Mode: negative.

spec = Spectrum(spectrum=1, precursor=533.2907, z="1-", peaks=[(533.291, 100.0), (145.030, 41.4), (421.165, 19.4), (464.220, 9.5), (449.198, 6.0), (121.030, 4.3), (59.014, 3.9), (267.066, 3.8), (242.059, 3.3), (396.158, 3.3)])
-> Ion C33H41O6-, likely [M-H]- of C33H42O6; structure open. CE 27.5.
Candidates for C33H42O6 [M-H]-, with the chance of each: CC(C)=CCC1(CC=C(C)C)C(=O)C2(CC3C(CCC3(C)O)C(C)(O)C2)C(=O)C(C(=O)c2ccccc2)=C1O: 22% | C=C(C)C1CCC(C)(O)C1CC1=C2OC(C(C)(C)O)CC2(CC=C(C)C)C(=O)C(=C(O)c2ccccc2)C1=O: 8% | something else: 70%
Peak assignments: 533.291 C33H41O6- (precursor) | 464.220 C28H32O6-• | 449.198 C27H29O6- (C6H12 lost) | 421.165 C25H25O6- (C8H16 lost) | 267.066 C16H11O4- | 145.030 C9H5O2- | 121.030 C7H5O2- | 59.014 C2H3O2-

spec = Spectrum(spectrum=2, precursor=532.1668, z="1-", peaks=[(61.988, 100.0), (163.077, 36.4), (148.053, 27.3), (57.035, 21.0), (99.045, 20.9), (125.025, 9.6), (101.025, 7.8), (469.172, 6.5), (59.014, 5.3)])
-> Level 4: C22H30NO14-. CE 27.5.
Peak assignments: 163.077 C10H11O2- | 148.053 C9H8O2-• | 125.025 C6H5O3- | 101.025 C4H5O3- | 99.045 C5H7O2- | 59.014 C2H3O2- | 57.035 C3H5O-

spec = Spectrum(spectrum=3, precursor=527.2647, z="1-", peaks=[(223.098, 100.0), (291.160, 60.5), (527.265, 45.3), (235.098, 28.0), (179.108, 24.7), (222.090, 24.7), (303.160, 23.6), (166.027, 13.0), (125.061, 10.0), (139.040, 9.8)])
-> Composition C30H39O8-; not identified further. CE 27.5.
Peak assignments: 527.265 C30H39O8- (precursor) | 303.160 C18H23O4- | 291.160 C17H23O4- | 235.098 C13H15O4- | 223.098 C12H15O4- | 222.090 C12H14O4-• | 179.108 C11H15O2- | 166.027 C8H6O4-• | 139.040 C7H7O3- | 125.061 C7H9O2-

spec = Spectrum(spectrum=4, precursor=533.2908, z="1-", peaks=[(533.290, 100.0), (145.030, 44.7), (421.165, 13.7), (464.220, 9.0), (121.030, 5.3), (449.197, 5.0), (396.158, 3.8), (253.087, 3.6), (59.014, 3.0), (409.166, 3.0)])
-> Ion C33H41O6-, likely [M-H]- of C33H42O6; structure open. CE 27.5.
Candidates for C33H42O6 [M-H]-, with the chance of each: CC(C)=CCC1(CC=C(C)C)C(=O)C2(CC3C(CCC3(C)O)C(C)(O)C2)C(=O)C(C(=O)c2ccccc2)=C1O: 22% | C=C(C)C1CCC(C)(O)C1CC1=C2OC(C(C)(C)O)CC2(CC=C(C)C)C(=O)C(=C(O)c2ccccc2)C1=O: 8% | something else: 70%
Peak assignments: 533.290 C33H41O6- (precursor) | 464.220 C28H32O6-• | 449.197 C27H29O6- (C6H12 lost) | 421.165 C25H25O6- (C8H16 lost) | 409.166 C24H25O6- (C9H16 lost) | 253.087 C16H13O3- | 145.030 C9H5O2- | 121.030 C7H5O2- | 59.014 C2H3O2-

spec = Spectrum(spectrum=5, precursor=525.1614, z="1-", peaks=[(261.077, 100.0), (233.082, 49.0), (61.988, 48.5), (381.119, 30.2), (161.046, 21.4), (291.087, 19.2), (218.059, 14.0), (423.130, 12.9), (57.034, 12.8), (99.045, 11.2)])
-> Composition C24H29O13-; not identified further. CE 27.5.
Peak assignments: 423.130 C20H23O10- (C4H6O3 lost) | 381.119 C18H21O9- (C6H8O4 lost) | 291.087 C15H15O6- | 261.077 C14H13O5- | 233.082 C13H13O4- | 218.059 C12H10O4-• | 161.046 C6H9O5- | 99.045 C5H7O2- | 57.034 C3H5O-

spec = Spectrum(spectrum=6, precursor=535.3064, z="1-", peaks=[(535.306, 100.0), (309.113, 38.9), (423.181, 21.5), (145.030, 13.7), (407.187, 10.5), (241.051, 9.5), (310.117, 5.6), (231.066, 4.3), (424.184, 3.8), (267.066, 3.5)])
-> Ion C33H43O6-, likely [M-H]- of C33H44O6; structure open. CE 27.5.
Peak assignments: 535.306 C33H43O6- (precursor) | 423.181 C25H27O6- (C8H16 lost) | 407.187 C25H27O5- (C8H16O lost) | 309.113 C19H17O4- | 267.066 C16H11O4- | 241.051 C14H9O4- | 231.066 C13H11O4- | 145.030 C9H5O2-

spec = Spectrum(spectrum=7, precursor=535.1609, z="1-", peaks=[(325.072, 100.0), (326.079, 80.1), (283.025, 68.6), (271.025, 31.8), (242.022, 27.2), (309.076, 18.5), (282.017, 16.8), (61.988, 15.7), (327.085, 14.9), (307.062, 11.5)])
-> Composition C29H27O10-; not identified further. Likely class: Benzodioxanes. CE 27.5.
Peak assignments: 326.079 C18H14O6-• | 325.072 C18H13O6- | 309.076 C18H13O5- | 307.062 C18H11O5-

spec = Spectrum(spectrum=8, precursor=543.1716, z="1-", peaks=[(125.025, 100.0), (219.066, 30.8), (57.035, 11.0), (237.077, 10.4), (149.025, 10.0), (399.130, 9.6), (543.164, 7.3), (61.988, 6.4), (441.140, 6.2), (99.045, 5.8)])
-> Ion C24H31O14-, likely [M-H]- of C24H32O14; structure open. CE 27.5.
Peak assignments: 441.140 C20H25O11- (C4H6O3 lost) | 399.130 C18H23O10- (C6H8O4 lost) | 237.077 C12H13O5- | 219.066 C12H11O4- | 149.025 C8H5O3- | 125.025 C6H5O3- | 99.045 C5H7O2- | 57.035 C3H5O-

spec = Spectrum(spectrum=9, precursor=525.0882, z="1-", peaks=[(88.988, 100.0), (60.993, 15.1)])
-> Ion formula probably C22H21O15-. CE 27.5.
Candidates for C21H20O13 [M+HCOO]-, with the chance of each: Myricetin-3-O-galactoside, O=c1c(OC2OC(CO)C(O)C(O)C2O)c(-c2cc(O)c(O)c(O)c2)oc2cc(O)cc(O)c12: 11% | something else: 89%
Peak assignments: 88.988 C2HO4- | 60.993 CHO3-

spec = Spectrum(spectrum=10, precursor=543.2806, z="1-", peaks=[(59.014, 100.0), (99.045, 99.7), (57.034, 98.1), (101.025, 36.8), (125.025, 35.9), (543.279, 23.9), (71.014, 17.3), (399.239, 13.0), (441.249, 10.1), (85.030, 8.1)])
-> Composition C27H43O11-; not identified further. CE 27.5.
Peak assignments: 543.279 C27H43O11- (precursor) | 441.249 C23H37O8- (C4H6O3 lost) | 399.239 C21H35O7- (C6H8O4 lost) | 125.025 C6H5O3- | 101.025 C4H5O3- | 99.045 C5H7O2- | 85.030 C4H5O2- | 71.014 C3H3O2- | 59.014 C2H3O2- | 57.034 C3H5O-

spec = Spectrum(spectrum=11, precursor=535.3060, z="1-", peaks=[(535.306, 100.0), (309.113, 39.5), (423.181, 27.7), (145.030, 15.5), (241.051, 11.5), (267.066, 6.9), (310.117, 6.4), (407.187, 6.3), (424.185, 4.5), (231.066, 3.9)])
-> Ion C33H43O6-, likely [M-H]- of C33H44O6; structure open. CE 27.5.
Peak assignments: 535.306 C33H43O6- (precursor) | 423.181 C25H27O6- (C8H16 lost) | 407.187 C25H27O5- (C8H16O lost) | 309.113 C19H17O4- | 267.066 C16H11O4- | 241.051 C14H9O4- | 231.066 C13H11O4- | 145.030 C9H5O2-

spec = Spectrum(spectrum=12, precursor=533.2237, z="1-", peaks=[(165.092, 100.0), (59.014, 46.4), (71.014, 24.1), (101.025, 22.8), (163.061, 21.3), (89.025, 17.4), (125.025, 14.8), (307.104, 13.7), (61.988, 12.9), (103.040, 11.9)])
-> Composition C24H37O13-; not identified further. CE 27.5.
Peak assignments: 307.104 C12H19O9- | 165.092 C10H13O2- | 163.061 C6H11O5- | 125.025 C6H5O3- | 103.040 C4H7O3- | 101.025 C4H5O3- | 89.025 C3H5O3- | 71.014 C3H3O2- | 59.014 C2H3O2-

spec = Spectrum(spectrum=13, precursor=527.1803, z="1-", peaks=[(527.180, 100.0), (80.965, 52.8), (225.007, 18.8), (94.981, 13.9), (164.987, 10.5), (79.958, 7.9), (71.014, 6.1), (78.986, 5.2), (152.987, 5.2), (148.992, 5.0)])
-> Composition C21H35O13S-; not identified further. CE 27.5.
Peak assignments: 527.180 C21H35O13S- (precursor) | 225.007 C6H9O7S- | 164.987 C4H5O5S- | 152.987 C3H5O5S- | 148.992 C4H5O4S- | 94.981 CH3O3S- | 80.965 HO3S- | 78.986 CH3O2S- | 71.014 C3H3O2-

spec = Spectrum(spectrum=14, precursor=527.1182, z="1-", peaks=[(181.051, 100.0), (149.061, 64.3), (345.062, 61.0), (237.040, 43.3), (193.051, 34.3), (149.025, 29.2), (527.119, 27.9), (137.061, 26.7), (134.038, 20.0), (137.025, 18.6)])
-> Composition C26H23O12-; not identified further. CE 27.5.
Peak assignments: 527.119 C26H23O12- (precursor) | 345.062 C17H13O8- (C9H10O4 lost) | 237.040 C11H9O6- | 193.051 C10H9O4- | 181.051 C9H9O4- | 149.061 C9H9O2- | 149.025 C8H5O3- | 137.061 C8H9O2- | 137.025 C7H5O3- | 134.038 C8H6O2-•

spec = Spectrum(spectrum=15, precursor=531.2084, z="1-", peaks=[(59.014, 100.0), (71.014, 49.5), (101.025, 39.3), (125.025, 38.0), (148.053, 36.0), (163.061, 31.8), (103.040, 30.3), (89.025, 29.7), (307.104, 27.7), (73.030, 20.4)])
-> Composition C24H35O13-; not identified further. CE 27.5.
Peak assignments: 307.104 C12H19O9- | 163.061 C6H11O5- | 148.053 C9H8O2-• | 125.025 C6H5O3- | 103.040 C4H7O3- | 101.025 C4H5O3- | 89.025 C3H5O3- | 73.030 C3H5O2- | 71.014 C3H3O2- | 59.014 C2H3O2-

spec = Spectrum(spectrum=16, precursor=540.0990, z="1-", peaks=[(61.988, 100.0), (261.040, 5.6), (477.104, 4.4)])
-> Level 4: C22H22NO15-. CE 27.5.
Peak assignments: 261.040 C13H9O6-

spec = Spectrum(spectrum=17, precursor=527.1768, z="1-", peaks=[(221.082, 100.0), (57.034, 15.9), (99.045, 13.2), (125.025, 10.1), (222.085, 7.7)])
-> Ion C24H31O13-, likely [M-H]- of C24H32O13; structure open. CE 27.5.
Peak assignments: 221.082 C12H13O4- | 125.025 C6H5O3- | 99.045 C5H7O2- | 57.034 C3H5O-

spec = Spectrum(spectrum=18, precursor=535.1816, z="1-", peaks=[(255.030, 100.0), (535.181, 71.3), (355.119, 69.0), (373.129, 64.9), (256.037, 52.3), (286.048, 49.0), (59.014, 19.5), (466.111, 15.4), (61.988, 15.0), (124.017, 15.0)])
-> Composition C26H31O12-; not identified further. CE 27.5.
Peak assignments: 535.181 C26H31O12- (precursor) | 466.111 C21H22O12-• | 373.129 C20H21O7- (C6H10O5 lost) | 355.119 C20H19O6- (C6H12O6 lost) | 286.048 C15H10O6-• | 256.037 C14H8O5-• | 124.017 C6H4O3-• | 59.014 C2H3O2-

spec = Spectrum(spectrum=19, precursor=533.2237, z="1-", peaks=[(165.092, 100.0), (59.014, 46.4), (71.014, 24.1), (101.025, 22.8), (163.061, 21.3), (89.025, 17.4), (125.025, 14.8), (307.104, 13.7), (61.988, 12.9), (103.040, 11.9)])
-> Composition C24H37O13-; not identified further. CE 27.5.
Peak assignments: 307.104 C12H19O9- | 165.092 C10H13O2- | 163.061 C6H11O5- | 125.025 C6H5O3- | 103.040 C4H7O3- | 101.025 C4H5O3- | 89.025 C3H5O3- | 71.014 C3H3O2- | 59.014 C2H3O2-

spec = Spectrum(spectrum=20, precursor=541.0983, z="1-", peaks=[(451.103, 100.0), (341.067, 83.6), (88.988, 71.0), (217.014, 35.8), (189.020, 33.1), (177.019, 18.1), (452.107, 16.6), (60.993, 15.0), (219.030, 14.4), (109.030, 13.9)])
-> Level 4: C26H22O13 | [M-H]-. CE 27.5.
Peak assignments: 451.103 C24H19O9- (C2H2O4 lost) | 341.067 C18H13O7- | 219.030 C11H7O5- | 177.019 C9H5O4- | 109.030 C6H5O2- | 88.988 C2HO4- | 60.993 CHO3-

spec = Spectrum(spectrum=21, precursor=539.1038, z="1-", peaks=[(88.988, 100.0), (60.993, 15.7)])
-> Best formula C23H24O15 as [M-H]-; not identified further. CE 27.5.
Peak assignments: 88.988 C2HO4- | 60.993 CHO3-

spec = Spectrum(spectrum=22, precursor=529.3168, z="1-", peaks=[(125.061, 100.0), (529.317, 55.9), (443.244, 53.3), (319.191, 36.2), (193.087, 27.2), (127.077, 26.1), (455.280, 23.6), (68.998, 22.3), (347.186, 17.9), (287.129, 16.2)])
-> Composition C31H45O7-; not identified further. CE 27.5.
Peak assignments: 529.317 C31H45O7- (precursor) | 455.280 C28H39O5- (C3H6O2 lost) | 443.244 C26H35O6- (C5H10O lost) | 347.186 C20H27O5- (C11H18O2 lost) | 319.191 C19H27O4- | 287.129 C17H19O4- | 193.087 C11H13O3- | 127.077 C7H11O2- | 125.061 C7H9O2- | 68.998 C3HO2-

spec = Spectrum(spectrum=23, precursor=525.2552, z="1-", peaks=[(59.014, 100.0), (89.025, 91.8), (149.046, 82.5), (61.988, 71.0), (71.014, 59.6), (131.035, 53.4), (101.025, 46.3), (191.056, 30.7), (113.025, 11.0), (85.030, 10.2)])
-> Composition C23H41O13-; not identified further. Likely class: Fatty Acyls. CE 27.5.
Peak assignments: 191.056 C7H11O6- | 149.046 C5H9O5- | 131.035 C5H7O4- | 113.025 C5H5O3- | 101.025 C4H5O3- | 89.025 C3H5O3- | 85.030 C4H5O2- | 71.014 C3H3O2- | 59.014 C2H3O2-

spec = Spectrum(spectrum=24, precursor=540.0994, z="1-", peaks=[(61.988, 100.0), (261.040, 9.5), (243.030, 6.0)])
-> Level 4: C22H22NO15-. CE 27.5.
Peak assignments: 261.040 C13H9O6- | 243.030 C13H7O5-

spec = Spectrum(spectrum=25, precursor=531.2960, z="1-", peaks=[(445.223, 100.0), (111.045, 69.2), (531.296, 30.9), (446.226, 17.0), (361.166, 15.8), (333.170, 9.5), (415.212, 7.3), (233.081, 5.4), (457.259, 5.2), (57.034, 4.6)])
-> Ion C30H43O8-, likely [M-H]- of C30H44O8; structure open. CE 27.5.
Peak assignments: 531.296 C30H43O8- (precursor) | 457.259 C27H37O6- (C3H6O2 lost) | 445.223 C25H33O7- (C5H10O lost) | 415.212 C24H31O6- (C6H12O2 lost) | 361.166 C20H25O6- (C10H18O2 lost) | 333.170 C19H25O5- (C11H18O3 lost) | 233.081 C13H13O4- | 111.045 C6H7O2- | 57.034 C3H5O-

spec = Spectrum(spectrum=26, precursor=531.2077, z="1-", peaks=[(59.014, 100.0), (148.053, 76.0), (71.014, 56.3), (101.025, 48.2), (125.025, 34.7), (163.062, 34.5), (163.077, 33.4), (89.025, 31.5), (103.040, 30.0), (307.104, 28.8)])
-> Composition C24H35O13-; not identified further. CE 27.5.
Peak assignments: 307.104 C12H19O9- | 163.077 C10H11O2- | 163.062 C6H11O5- | 148.053 C9H8O2-• | 125.025 C6H5O3- | 103.040 C4H7O3- | 101.025 C4H5O3- | 89.025 C3H5O3- | 71.014 C3H3O2- | 59.014 C2H3O2-

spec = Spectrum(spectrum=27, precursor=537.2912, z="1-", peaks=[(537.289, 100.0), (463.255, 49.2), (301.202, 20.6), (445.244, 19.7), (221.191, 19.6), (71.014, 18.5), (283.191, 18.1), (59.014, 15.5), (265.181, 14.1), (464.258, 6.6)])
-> Composition C25H45O12-; not identified further. CE 27.5.
Peak assignments: 537.289 C25H45O12- (precursor) | 463.255 C22H39O10- (C3H6O2 lost) | 445.244 C22H37O9- (C3H8O3 lost) | 301.202 C16H29O5- | 283.191 C16H27O4- | 265.181 C16H25O3- | 221.191 C15H25O- | 71.014 C3H3O2- | 59.014 C2H3O2-

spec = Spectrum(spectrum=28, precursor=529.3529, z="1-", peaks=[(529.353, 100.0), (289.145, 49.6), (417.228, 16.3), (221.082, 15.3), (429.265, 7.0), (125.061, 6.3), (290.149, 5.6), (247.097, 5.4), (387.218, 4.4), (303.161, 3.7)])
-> Ion C32H49O6-, likely [M-H]- of C32H50O6; structure open. CE 27.5.
Peak assignments: 529.353 C32H49O6- (precursor) | 429.265 C26H37O5- (C6H12O lost) | 417.228 C24H33O6- (C8H16 lost) | 387.218 C23H31O5- (C9H18O lost) | 303.161 C18H23O4- | 289.145 C17H21O4- | 247.097 C14H15O4- | 221.082 C12H13O4- | 125.061 C7H9O2-

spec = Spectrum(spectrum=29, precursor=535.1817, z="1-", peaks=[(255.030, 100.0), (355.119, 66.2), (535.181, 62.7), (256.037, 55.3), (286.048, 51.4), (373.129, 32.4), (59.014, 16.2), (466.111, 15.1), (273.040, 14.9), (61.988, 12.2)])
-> Composition C26H31O12-; not identified further. CE 27.5.
Peak assignments: 535.181 C26H31O12- (precursor) | 466.111 C21H22O12-• | 373.129 C20H21O7- (C6H10O5 lost) | 355.119 C20H19O6- (C6H12O6 lost) | 286.048 C15H10O6-• | 273.040 C14H9O6- | 59.014 C2H3O2-

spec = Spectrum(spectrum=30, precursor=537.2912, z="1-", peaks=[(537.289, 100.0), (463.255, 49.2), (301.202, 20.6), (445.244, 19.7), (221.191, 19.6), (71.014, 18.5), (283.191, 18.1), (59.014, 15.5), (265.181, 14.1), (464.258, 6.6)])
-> Composition C25H45O12-; not identified further. CE 27.5.
Peak assignments: 537.289 C25H45O12- (precursor) | 463.255 C22H39O10- (C3H6O2 lost) | 445.244 C22H37O9- (C3H8O3 lost) | 301.202 C16H29O5- | 283.191 C16H27O4- | 265.181 C16H25O3- | 221.191 C15H25O- | 71.014 C3H3O2- | 59.014 C2H3O2-

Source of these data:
Source given for the study: Hypericum longistylum
Mass spectrometer: Q Exactive
Title: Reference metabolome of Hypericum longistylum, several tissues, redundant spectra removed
